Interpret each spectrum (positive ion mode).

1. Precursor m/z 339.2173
[323.2213,0.27] [305.2108,0.33] [291.1952,1.00](C18H27O3+ loss of CH4O2) [273.1849,0.38](C18H25O2+ loss of CH6O3) [203.1278,0.24](C10H19O4+ loss of C9H12O) [193.1224,0.24](C12H17O2+ loss of C7H14O3) [189.1148,0.18] [165.0910,0.17](C10H13O2+ loss of C9H18O3) [163.1120,0.33](C11H15O+ loss of C8H16O4) [153.0911,0.20](C9H13O2+ loss of C10H18O3)
[137.0963,0.21](C9H13O+) [135.0806,0.20](C9H11O+) [133.1012,0.16](C10H13+) [125.0962,0.63](C8H13O+) [123.0805,0.32](C8H11O+) [119.0857,0.21](C9H11+) [109.1012,0.20](C8H13+) [109.0648,0.18](C7H9O+) [107.0857,0.32](C8H11+) [105.0701,0.15](C8H9+)
[97.1013,0.46](C7H13+) [97.0649,0.14](C6H9O+) [95.0856,0.32](C7H11+) [95.0492,0.17](C6H7O+) [93.0700,0.24](C7H9+) [83.0858,0.18](C6H11+) [81.0701,0.62](C6H9+) [79.0545,0.22](C6H7+)
Which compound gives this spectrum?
Ion formula C19H31O5+; adduct and structure open. Eluted at 4.7 min.

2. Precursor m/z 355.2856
[289.1795,0.52] [263.2367,0.45](C18H31O+ loss of C3H8O3) [245.2266,0.39](C18H29+ loss of C3H10O4) [193.1226,0.44](C12H17O2+ loss of C9H22O2) [159.0808,0.45](C11H11O+ loss of C10H28O3) [147.1171,0.60](C11H15+) [135.0806,0.56](C9H11O+) [133.1013,0.67](C10H13+) [131.0857,0.34](C10H11+) [125.0963,0.70](C8H13O+)
[123.1170,0.36](C9H15+) [121.1014,0.60] [121.0650,0.50](C8H9O+) [121.0286,0.40](C7H5O2+) [119.0858,0.56](C9H11+) [109.1014,0.79](C8H13+) [109.0649,0.43](C7H9O+) [107.0857,0.74](C8H11+) [105.0700,0.42](C8H9+) [97.1013,0.62](C7H13+)
[97.0649,0.49](C6H9O+) [95.0857,0.92](C7H11+) [95.0492,0.49](C6H7O+) [93.0700,0.65](C7H9+) [91.0552,0.36](C7H7+) [83.0858,0.52](C6H11+) [81.0702,1.00](C6H9+) [79.0545,0.38](C6H7+)
Identity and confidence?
Ion formula C21H39O4+; adduct and structure open. Eluted at 5.0 min.

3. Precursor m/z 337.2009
[337.2036,0.90](precursor) [321.2063,0.77] [304.2018,0.42] [303.2004,0.31] [299.0613,0.50] [289.1797,1.00](C18H25O3+ loss of CH4O2) [163.0756,0.57](C10H11O2+ loss of C9H18O3) [161.0963,0.44](C11H13O+ loss of C8H16O4) [147.0807,0.50](C10H11O+ loss of C9H18O4) [135.0809,0.59](C9H11O+)
[133.1012,0.41](C10H13+) [131.0872,0.33] [122.0741,0.33] [121.1024,0.29] [121.0650,0.42](C8H9O+) [119.0857,0.48](C9H11+) [111.0444,0.41](C6H7O2+) [109.0648,0.50](C7H9O+) [107.0858,0.44](C8H11+) [107.0493,0.47](C7H7O+)
[105.0700,0.46](C8H9+) [95.0857,0.48](C7H11+) [95.0501,0.33](C6H7O+) [93.0699,0.43](C7H9+) [91.0543,0.38](C7H7+) [83.0495,0.44](C5H7O+) [81.0702,0.90](C6H9+) [79.0544,0.43](C6H7+)
What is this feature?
Ion formula C19H29O5+; adduct and structure open. Eluted at 4.7 min.

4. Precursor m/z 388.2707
[347.2195,0.95] [305.2104,0.55](C19H29O3+ loss of CH9NO3) [289.1795,0.26](C18H25O3+ loss of C2H13NO3) [203.1275,0.31](C10H19O4+ loss of C10H19NO2) [173.1176,0.35](C9H17O3+) [169.1225,0.32](C10H17O2+) [155.1069,0.33](C9H15O2+) [153.0912,0.39](C9H13O2+) [149.0963,0.37](C10H13O+) [137.0962,0.67](C9H13O+)
[135.0806,0.41](C9H11O+) [133.1012,0.34](C10H13+) [125.0962,0.83](C8H13O+) [121.1012,0.39] [119.0857,0.38](C9H11+) [109.1013,0.77](C8H13+) [109.0650,0.36](C7H9O+) [107.0856,0.64](C8H11+) [105.0700,0.36](C8H9+) [97.1013,0.58](C7H13+)
[97.0649,0.27](C6H9O+) [95.0856,0.52](C7H11+) [95.0492,0.37](C6H7O+) [93.0700,0.62](C7H9+) [91.0543,0.29](C7H7+) [83.0857,0.32](C6H11+) [81.0701,1.00](C6H9+) [79.0545,0.49](C6H7+)
Which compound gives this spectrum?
Likely formula C20H34O6 ([M+NH4]+, ion C20H38NO6+). Eluted at 5.1 min.

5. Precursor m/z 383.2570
[254.1392,0.07] [221.1540,0.21](C14H21O2+ loss of C11H14O) [203.1433,0.11](C14H19O+ loss of C11H16O2) [185.1327,0.08](C14H17+ loss of C11H18O3) [175.1120,0.08](C12H15O+) [165.0914,0.14](C10H13O2+) [161.0965,0.09](C11H13O+) [157.1016,0.18](C12H13+) [151.0756,0.11](C9H11O2+) [149.0962,0.10](C10H13O+)
[147.1170,0.09](C11H15+) [147.0806,0.10](C10H11O+) [145.1015,0.18](C11H13+) [143.0857,0.09](C11H11+) [135.0807,0.08](C9H11O+) [133.1015,0.12](C10H13+) [131.0858,0.11](C10H11+) [127.1120,0.09](C8H15O+) [121.1014,0.18] [119.0858,0.17](C9H11+)
[110.1048,0.09] [109.1014,1.00](C8H13+) [107.0857,0.15](C8H11+) [105.0701,0.19](C8H9+) [95.0857,0.15](C7H11+) [95.0493,0.11](C6H7O+) [93.0701,0.21](C7H9+) [81.0702,0.13](C6H9+)
Best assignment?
Likely formula C25H34O3 ([M+H]+, ion C25H35O3+). Eluted at 5.3 min.
Structure candidates for C25H34O3 [M+H]+, most likely first: 5,6-epoxy-3-hydroxy-5,6-dihydro-12'-apo-beta-caroten-12'-al, CC(C=O)=CC=CC=C(C)C=CC=C(C)C=CC12OC1(C)CC(O)CC2(C)C 25%; CC(C=O)=CC=CC=C(C)C=CC=C(C)C=C=C1C(C)(C)CC(O)CC1(C)O 4%; CC(C=CC=C(C)C=CC1=C(C)C(=O)C(O)CC1(C)C)=CC=CC=C(C)CO (in silico) 3%; none of these 68%

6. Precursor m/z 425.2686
[407.2571,0.10](C27H35O3+ loss of H2O) [311.2574,0.07] [298.1917,0.08] [209.1360,0.06] [171.1171,0.07](C13H15+) [157.1014,0.11](C12H13+) [155.0107,0.08] [145.1013,0.18](C11H13+) [143.0857,0.06](C11H11+) [133.1014,0.09](C10H13+)
[131.0858,0.07](C10H11+) [127.1117,0.10](C8H15O+) [125.0963,0.10](C8H13O+) [121.1028,0.09] [121.0651,0.08](C8H9O+) [119.0857,0.11](C9H11+) [113.0963,0.06](C7H13O+) [110.1046,0.10] [109.1013,1.00](C8H13+) [107.0857,0.17](C8H11+)
[105.0700,0.14](C8H9+) [97.0650,0.13](C6H9O+) [95.0856,0.10](C7H11+) [95.0492,0.18](C6H7O+) [93.0701,0.13](C7H9+) [83.0858,0.17](C6H11+) [81.0701,0.12](C6H9+) [79.0545,0.07](C6H7+)
Which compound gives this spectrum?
Ion formula C27H37O4+; adduct and structure open. Eluted at 5.2 min.

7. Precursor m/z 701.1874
[372.1154,0.08] [372.0737,0.02] [371.1131,0.28] [363.2149,0.12] [361.2061,0.01] [332.0880,0.02] [331.0812,0.16] [327.0894,0.01] [320.9702,0.02] [181.1251,0.08](C6H15F2N4+)
[181.0496,0.14](C9H9O4+) [166.0509,0.01] [163.1136,0.01] [148.0478,0.13] [147.0442,1.00](C9H7O2+) [133.0882,0.01] [126.9930,0.01] [124.0822,0.01] [119.0862,0.01] [119.0505,0.06](C5H8FO2+)
[119.0430,0.01] [107.0867,0.01] [105.0711,0.02] [91.0552,0.02] [90.9772,0.01]
Annotation?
Best formula C27H30F2N6O14 as [M+H]+; not identified further. Eluted at 4.7 min.

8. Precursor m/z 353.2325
[335.2223,0.16](C20H31O4+ loss of H2O) [321.2061,0.50](C19H29O4+ loss of CH4O) [303.1953,0.34](C19H27O3+ loss of CH6O2) [289.1797,0.64](C18H25O3+ loss of C2H8O2) [271.1692,0.24](C18H23O2+ loss of C2H10O3) [203.1277,0.29](C10H19O4+ loss of C10H14O) [163.0756,0.80](C10H11O2+ loss of C10H22O3) [153.0912,0.35](C9H13O2+) [145.1013,0.15](C11H13+) [137.0963,0.34](C9H13O+)
[135.0806,1.00](C9H11O+) [133.1013,0.17](C10H13+) [131.0858,0.16](C10H11+) [125.0963,0.84](C8H13O+) [123.0806,0.15](C8H11O+) [121.1012,0.15] [119.0857,0.27](C9H11+) [109.1015,0.23](C8H13+) [107.0857,0.55](C8H11+) [105.0700,0.15](C8H9+)
[97.1013,0.61](C7H13+) [95.0857,0.28](C7H11+) [95.0493,0.30](C6H7O+) [93.0700,0.37](C7H9+) [91.0552,0.15](C7H7+) [83.0858,0.24](C6H11+) [81.0702,0.55](C6H9+) [79.0545,0.25](C6H7+)
Best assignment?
Ion formula C20H33O5+; adduct and structure open. Eluted at 5.3 min.

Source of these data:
Sample origin: Zea mays with Bacillus subtilis
Mass spectrometer: Q-Exactive
Preparation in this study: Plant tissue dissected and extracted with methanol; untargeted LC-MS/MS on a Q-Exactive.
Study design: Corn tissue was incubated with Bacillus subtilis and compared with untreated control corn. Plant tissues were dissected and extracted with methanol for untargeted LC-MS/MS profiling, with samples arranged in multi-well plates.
Treatment: Bacillus subtilis inoculation
Material: corn plant tissue
Extract: methanol
Study: Corn-Bacillus Interaction V
Accession: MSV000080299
